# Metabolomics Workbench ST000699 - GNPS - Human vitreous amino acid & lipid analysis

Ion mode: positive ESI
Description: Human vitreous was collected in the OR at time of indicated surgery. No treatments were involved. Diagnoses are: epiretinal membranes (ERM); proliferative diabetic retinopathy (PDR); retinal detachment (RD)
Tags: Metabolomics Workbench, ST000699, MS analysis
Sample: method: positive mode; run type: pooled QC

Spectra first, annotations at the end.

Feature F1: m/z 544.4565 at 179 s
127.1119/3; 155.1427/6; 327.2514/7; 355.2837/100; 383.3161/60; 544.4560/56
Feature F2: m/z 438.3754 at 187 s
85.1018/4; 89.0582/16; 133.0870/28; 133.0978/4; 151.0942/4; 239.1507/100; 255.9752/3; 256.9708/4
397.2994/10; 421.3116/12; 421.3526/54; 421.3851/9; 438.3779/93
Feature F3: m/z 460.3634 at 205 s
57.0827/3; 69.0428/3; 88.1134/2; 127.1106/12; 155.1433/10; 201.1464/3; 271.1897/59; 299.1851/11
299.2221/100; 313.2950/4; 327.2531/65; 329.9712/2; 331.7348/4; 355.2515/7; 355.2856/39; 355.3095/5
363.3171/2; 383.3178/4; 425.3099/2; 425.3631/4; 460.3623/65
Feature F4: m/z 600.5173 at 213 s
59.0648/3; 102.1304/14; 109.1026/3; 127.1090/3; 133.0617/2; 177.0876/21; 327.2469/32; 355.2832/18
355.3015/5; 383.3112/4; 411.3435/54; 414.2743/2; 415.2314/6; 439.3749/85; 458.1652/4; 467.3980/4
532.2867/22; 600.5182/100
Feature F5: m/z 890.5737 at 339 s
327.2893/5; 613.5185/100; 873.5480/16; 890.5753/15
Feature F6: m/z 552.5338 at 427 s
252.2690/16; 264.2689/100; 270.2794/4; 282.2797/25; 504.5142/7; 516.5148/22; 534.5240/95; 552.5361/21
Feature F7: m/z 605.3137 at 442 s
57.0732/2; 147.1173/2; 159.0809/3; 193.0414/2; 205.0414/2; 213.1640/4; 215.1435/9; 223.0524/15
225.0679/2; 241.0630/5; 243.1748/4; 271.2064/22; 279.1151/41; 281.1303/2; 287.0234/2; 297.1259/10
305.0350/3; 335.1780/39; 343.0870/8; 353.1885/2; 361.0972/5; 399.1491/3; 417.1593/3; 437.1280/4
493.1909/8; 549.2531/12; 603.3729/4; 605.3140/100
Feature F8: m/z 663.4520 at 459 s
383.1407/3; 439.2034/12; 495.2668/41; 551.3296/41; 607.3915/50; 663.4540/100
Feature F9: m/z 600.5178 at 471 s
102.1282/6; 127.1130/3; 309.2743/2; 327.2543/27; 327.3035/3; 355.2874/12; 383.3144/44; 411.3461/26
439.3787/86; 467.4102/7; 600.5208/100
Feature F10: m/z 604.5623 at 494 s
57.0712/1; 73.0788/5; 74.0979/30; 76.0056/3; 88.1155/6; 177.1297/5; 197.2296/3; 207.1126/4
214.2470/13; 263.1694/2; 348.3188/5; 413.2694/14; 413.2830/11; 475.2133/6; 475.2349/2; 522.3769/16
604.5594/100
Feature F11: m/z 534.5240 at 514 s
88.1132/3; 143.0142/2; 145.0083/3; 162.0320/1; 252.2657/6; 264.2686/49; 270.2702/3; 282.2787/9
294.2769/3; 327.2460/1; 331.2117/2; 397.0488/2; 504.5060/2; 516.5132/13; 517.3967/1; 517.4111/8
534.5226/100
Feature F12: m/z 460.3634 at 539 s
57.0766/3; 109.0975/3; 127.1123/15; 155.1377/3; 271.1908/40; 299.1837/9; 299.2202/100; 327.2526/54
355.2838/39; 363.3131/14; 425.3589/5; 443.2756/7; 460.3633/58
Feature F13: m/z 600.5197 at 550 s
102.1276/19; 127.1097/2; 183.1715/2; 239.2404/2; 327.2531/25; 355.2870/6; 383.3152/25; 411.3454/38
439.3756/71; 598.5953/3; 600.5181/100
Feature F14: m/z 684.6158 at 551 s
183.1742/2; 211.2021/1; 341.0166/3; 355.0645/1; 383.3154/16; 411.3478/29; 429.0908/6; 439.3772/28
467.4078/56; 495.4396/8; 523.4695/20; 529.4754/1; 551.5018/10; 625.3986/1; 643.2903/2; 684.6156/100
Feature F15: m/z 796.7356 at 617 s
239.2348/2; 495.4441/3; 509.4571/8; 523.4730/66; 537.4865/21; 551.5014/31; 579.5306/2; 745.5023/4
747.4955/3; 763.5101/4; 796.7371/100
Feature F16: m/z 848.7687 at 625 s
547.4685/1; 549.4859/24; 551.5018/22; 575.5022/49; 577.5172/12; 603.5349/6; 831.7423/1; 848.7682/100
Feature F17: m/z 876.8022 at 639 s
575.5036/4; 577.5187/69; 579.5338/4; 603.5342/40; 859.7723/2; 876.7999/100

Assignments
F1 (544.4565): Likely formula C31H58O6 ([M+NH4]+, ion C31H62NO6+). Likely class: Glycerolipids.
Peak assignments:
155.1427: C10H19O+
327.2514: C19H35O4+
355.2837: C21H39O4+
383.3161: C23H43O4+
544.4560: precursor
F2 (438.3754): Likely formula C23H48O6 ([M+NH4]+, ion C23H52NO6+). Likely class: Organooxygen compounds.
Peak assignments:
239.1507: C10H23O6+
421.3526: C23H49O6+ (NH3 lost)
438.3779: precursor
Possible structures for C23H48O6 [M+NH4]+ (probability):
0.20 2-[2-[2-[2-(2-tridecoxyethoxy)ethoxy]ethoxy]ethoxy]ethanol, CCCCCCCCCCCCCOCCOCCOCCOCCOCCO
0.08 CCCCCCCCCCCC(C)OCCOCCOCCOCCOCCO (in silico)
0.03 CC(C)CC(C)CCCC(C)CCOCCOCCOCCOCCOCCO
0.69 not listed
F3 (460.3634): Likely formula C25H46O6 ([M+NH4]+, ion C25H50NO6+).
Peak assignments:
127.1106: C8H15O+
155.1433: C10H19O+
271.1897: C15H27O4+
299.2221: C17H31O4+
327.2531: C19H35O4+
355.2856: C21H39O4+
383.3178: C23H43O4+ (C2H7NO2 lost)
460.3623: precursor
F4 (600.5173): triacylglycerol; TG 32:0; C35H66O6; [M+NH4]+.
Peak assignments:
355.2832: C21H39O4+
600.5182: precursor
F5 (890.5737): Likely formula C46H81O13P ([M+NH4]+, ion C46H85NO13P+).
Peak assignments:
327.2893: C20H39O3+
613.5185: C40H69O4+
873.5480: C46H82O13P+ (NH3 lost)
890.5753: precursor
F6 (552.5338): Level 3: Cer 18:1;O2/17:0 | C35H69NO3 | [M+H]+.
Peak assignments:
252.2690: C17H34N+
264.2689: C18H34N+
282.2797: C18H36NO+
504.5142: C34H66NO+ (CH4O2 lost)
516.5148: C35H66NO+ (2 H2O lost)
534.5240: C35H68NO2+ (H2O lost)
552.5361: precursor
F7 (605.3137): Tentative: Bis (2,4-di-tert-butylphenyl) pentaerythritol diphosphite (C33H50O6P2, [M+H]+), CC(C)(C)c1ccc(OP2OCC3(CO2)COP(Oc2ccc(C(C)(C)C)cc2C(C)(C)C)OC3)c(C(C)(C)C)c1, or a close isomer.
Peak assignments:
159.0809: C11H11O+
213.1640: C16H21+
215.1435: C15H19O+
223.0524: C11H12O3P+
243.1748: C17H23O+
271.2064: C19H27O+
335.1780: C19H28O3P+
605.3140: precursor
F8 (663.4520): [M+H]+, C42H63O4P, CC(C)(C)c1ccc(OP(=O)(Oc2ccc(C(C)(C)C)cc2C(C)(C)C)Oc2ccc(C(C)(C)C)cc2C(C)(C)C)c(C(C)(C)C)c1, Tris(2,4-di-tert-butylphenyl)phosphate [level 2].
Peak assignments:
383.1407: C22H24O4P+
439.2034: C26H32O4P+
495.2668: C30H40O4P+
551.3296: C34H48O4P+
607.3915: C38H56O4P+ (C4H8 lost)
663.4540: precursor
F9 (600.5178): Lipid: TG 32:0 (C35H66O6, [M+NH4]+).
Peak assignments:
102.1282: C6H16N+
327.2543: C19H35O4+
355.2874: C21H39O4+
383.3144: C23H43O4+
411.3461: C25H47O4+
439.3787: C27H51O4+
467.4102: C29H55O4+
600.5208: precursor
F10 (604.5623): Not annotated.
F11 (534.5240): Lipid: Cer 18:1;O2/17:0 (C35H69NO3, [M+H-H2O]+).
Peak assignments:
88.1132: C5H14N+
264.2686: C18H34N+
282.2787: C18H36NO+
516.5132: C35H66NO+ (H2O lost)
534.5226: precursor
F12 (460.3634): Likely formula C25H46O6 ([M+NH4]+, ion C25H50NO6+). Likely class: Glycerolipids.
Peak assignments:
127.1123: C8H15O+
271.1908: C15H27O4+
299.2202: C17H31O4+
327.2526: C19H35O4+
355.2838: C21H39O4+
460.3633: precursor
F13 (600.5197): The ion is C35H70NO6+.
Peak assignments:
327.2531: C19H35O4+
355.2870: C21H39O4+
383.3152: C23H43O4+
411.3454: C25H47O4+
439.3756: C27H51O4+
600.5181: precursor
F14 (684.6158): [M+NH4]+ of TG 38:0, C41H78O6 (rule-based lipid annotation).
Peak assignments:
383.3154: C23H43O4+
411.3478: C25H47O4+
439.3772: C27H51O4+
467.4078: C29H55O4+
495.4396: C31H59O4+
523.4695: C33H63O4+
551.5018: C35H67O4+
684.6156: precursor
F15 (796.7356): triacylglycerol; TG 46:0; C49H94O6; [M+NH4]+.
Peak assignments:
495.4441: C31H59O4+
509.4571: C32H61O4+
523.4730: C33H63O4+
537.4865: C34H65O4+
551.5014: C35H67O4+
796.7371: precursor
F16 (848.7687): Level 3: TG 50:2 | C53H98O6 | [M+NH4]+. Only the total of carbons and double bonds is known.
Peak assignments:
549.4859: C35H65O4+
551.5018: C35H67O4+
575.5022: C37H67O4+
577.5172: C37H69O4+
603.5349: C39H71O4+
848.7682: precursor
F17 (876.8022): triacylglycerol; TG 52:2; C55H102O6; [M+NH4]+.
Peak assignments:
575.5036: C37H67O4+
577.5187: C37H69O4+
579.5338: C37H71O4+
603.5342: C39H71O4+
876.7999: precursor
